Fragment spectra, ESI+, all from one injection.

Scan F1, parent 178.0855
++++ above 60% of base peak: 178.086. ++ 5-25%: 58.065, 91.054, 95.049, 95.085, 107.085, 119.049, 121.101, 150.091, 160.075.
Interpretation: Best ion formula, uncertain: C10H12NO2+. Confidence 0.56. Elutes at 503 s.
Peak formulas, by exact mass: 58.065 C3H8N+; 91.054 C7H7+ (loss of C3H5NO2); 95.049 C6H7O+ (loss of C4H5NO); 95.085 C7H11+ (loss of C3HNO2); 107.085 C8H11+ (loss of C2HNO2); 119.049 C8H7O+ (loss of C2H5NO); 150.091 C9H12NO+ (loss of CO); 160.075 C10H10NO+ (loss of H2O); 178.086 precursor

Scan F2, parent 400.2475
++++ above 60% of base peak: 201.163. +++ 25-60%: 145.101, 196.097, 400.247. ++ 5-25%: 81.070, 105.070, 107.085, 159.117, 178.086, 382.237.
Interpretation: Neutral formula C24H33NO4 ([M+H]+); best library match Altersetin, SMILES CC=CC=CC1C=CC2CC(C)CCC2C1(C)C(O)=C1C(=O)C(C(C)O)N=C1O. Could also be CC=CC=CC1C=CC2CC(C)CCC2C1(C)C(=O)c1c(O)[nH]c(C(C)O)c1O. Elutes at 500 s.
Peak formulas, by exact mass: 81.070 C6H9+; 105.070 C8H9+; 107.085 C8H11+; 145.101 C11H13+; 159.117 C12H15+; 178.086 C10H12NO2+; 196.097 C10H14NO3+; 201.163 C15H21+; 382.237 C24H32NO3+ (loss of H2O); 400.247 precursor

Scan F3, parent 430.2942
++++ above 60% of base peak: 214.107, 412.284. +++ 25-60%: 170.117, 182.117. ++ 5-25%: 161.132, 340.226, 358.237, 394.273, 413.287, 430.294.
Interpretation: C26H39NO4, [M+H]+, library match (level 2). SMILES CCC(C)c1c(O)c(C(=O)C2C3C(C)CC(C)CC3C=CC2C2(C)OC2C)c(O)n1C. Elutes at 500 s.
Peak formulas, by exact mass: 161.132 C12H17+; 170.117 C9H16NO2+ (*c1c(O)c(C(C)CC)n(C)c1O); 182.117 C10H16NO2+; 214.107 C10H16NO4+; 340.226 C22H30NO2+ (loss of C4H10O2); 358.237 C22H32NO3+ (*C1C=CC2CC(C)CC(C)C2C1C(=O)c1c(O)c(C(C)CC)n(C)c1O); 394.273 C26H36NO2+ (loss of 2 H2O); 412.284 C26H38NO3+ (loss of H2O); 430.294 precursor

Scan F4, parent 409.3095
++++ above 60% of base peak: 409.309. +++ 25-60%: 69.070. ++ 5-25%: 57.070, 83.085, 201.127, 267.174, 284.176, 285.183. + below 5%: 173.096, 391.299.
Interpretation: Best ion formula, uncertain: C28H41O2+. Confidence 0.89. Elutes at 500 s.
Peak formulas, by exact mass: 57.070 C4H9+; 69.070 C5H9+; 83.085 C6H11+; 173.096 C12H13O+; 201.127 C14H17O+; 267.174 C19H23O+; 284.176 C19H24O2+•; 391.299 C28H39O+ (loss of H2O); 409.309 precursor

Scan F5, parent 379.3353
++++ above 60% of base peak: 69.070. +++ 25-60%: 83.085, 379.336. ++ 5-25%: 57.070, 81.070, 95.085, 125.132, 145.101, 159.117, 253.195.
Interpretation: Composition C28H43+; not identified further. Confidence 1.00. Elutes at 499 s.
Peak formulas, by exact mass: 57.070 C4H9+; 69.070 C5H9+; 81.070 C6H9+; 83.085 C6H11+; 95.085 C7H11+; 125.132 C9H17+; 145.101 C11H13+; 159.117 C12H15+; 253.195 C19H25+; 379.336 precursor

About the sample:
Sample origin: Alternaria
Acquired on: Q Exactive
Sample: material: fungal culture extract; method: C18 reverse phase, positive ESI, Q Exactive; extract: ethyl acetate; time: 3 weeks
Data set: Chemical and Genetic Fungal Diversity
MassIVE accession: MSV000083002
